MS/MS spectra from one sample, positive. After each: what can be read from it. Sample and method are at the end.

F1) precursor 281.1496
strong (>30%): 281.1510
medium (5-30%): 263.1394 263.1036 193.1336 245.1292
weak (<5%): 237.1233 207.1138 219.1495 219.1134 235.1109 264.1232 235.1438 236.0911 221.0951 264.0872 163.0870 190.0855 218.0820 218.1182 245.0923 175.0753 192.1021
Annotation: Ion formula C14H21N2O4+; adduct and structure open. Confidence 0.97. Retention time: 140 s.
Peaks:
  163.0870: C9H11N2O+
  175.0753: C11H11O2+
  190.0855: C11H12NO2+ loss of C3H9NO2
  192.1021: C11H14NO2+ loss of C3H7NO2
  193.1336: C11H17N2O+ loss of C3H4O3
  207.1138: C11H15N2O2+ loss of C3H6O2
  218.0820: C12H12NO3+ loss of C2H9NO
  218.1182: C13H16NO2+ loss of CH5NO2
  219.1134: C12H15N2O2+ loss of C2H6O2
  219.1495: C13H19N2O+ loss of CH2O3
  235.1438: C13H19N2O2+ loss of CH2O2
  236.0911: C12H14NO4+ loss of C2H7N
  237.1233: C12H17N2O3+ loss of C2H4O
  245.1292: C14H17N2O2+ loss of 2 H2O
  263.1394: C14H19N2O3+ loss of H2O
  264.1232: C14H18NO4+ loss of NH3
  281.1510: precursor

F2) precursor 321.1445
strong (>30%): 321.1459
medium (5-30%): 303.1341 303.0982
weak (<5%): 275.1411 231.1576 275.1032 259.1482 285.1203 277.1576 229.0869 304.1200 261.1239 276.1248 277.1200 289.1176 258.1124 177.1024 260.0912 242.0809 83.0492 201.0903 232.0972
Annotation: Ion formula C16H21N2O5+; adduct and structure open. Confidence 0.94. Retention time: 141 s.
Peaks:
  83.0492: C5H7O+
  177.1024: C10H13N2O+
  201.0903: C13H13O2+
  229.0869: C14H13O3+ loss of C2H8N2O2
  232.0972: C13H14NO3+ loss of C3H7NO2
  242.0809: C14H12NO3+ loss of C2H9NO2
  258.1124: C15H16NO3+ loss of CH5NO2
  260.0912: C14H14NO4+ loss of C2H7NO
  261.1239: C14H17N2O3+ loss of C2H4O2
  275.1032: C14H15N2O4+ loss of C2H6O
  289.1176: C15H17N2O4+ loss of CH4O
  303.1341: C16H19N2O4+ loss of H2O
  321.1459: precursor

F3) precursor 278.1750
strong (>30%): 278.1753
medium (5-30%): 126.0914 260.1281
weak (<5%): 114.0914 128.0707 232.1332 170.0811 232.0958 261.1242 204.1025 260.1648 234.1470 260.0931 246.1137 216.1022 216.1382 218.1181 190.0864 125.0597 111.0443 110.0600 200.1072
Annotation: Ion formula C16H24NO3+; adduct and structure open. Confidence 0.99. Retention time: 141 s.
Peaks:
  110.0600: C6H8NO+
  111.0443: C6H7O2+
  114.0914: C6H12NO+
  125.0597: C7H9O2+
  126.0914: C7H12NO+
  128.0707: C6H10NO2+
  170.0811: C8H12NO3+
  190.0864: C11H12NO2+ loss of C5H12O
  200.1072: C13H14NO+ loss of C3H10O2
  204.1025: C12H14NO2+ loss of C4H10O
  216.1022: C13H14NO2+ loss of C3H10O
  216.1382: C14H18NO+ loss of C2H6O2
  218.1181: C13H16NO2+ loss of C3H8O
  232.1332: C14H18NO2+ loss of C2H6O
  260.1648: C16H22NO2+ loss of H2O
  278.1753: precursor

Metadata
Source given for the study: environmental samples
Mass spectrometer: Q Exactive
This injection: material: dissolved organic matter from seawater (PPL extract); extract: solid phase extraction (PPL), methanol; method: C18 reverse phase, Q Exactive, positive ESI
Project: Lab ETNP 2017 and 2018
Tags: DOM, marine metabolomes
Accession: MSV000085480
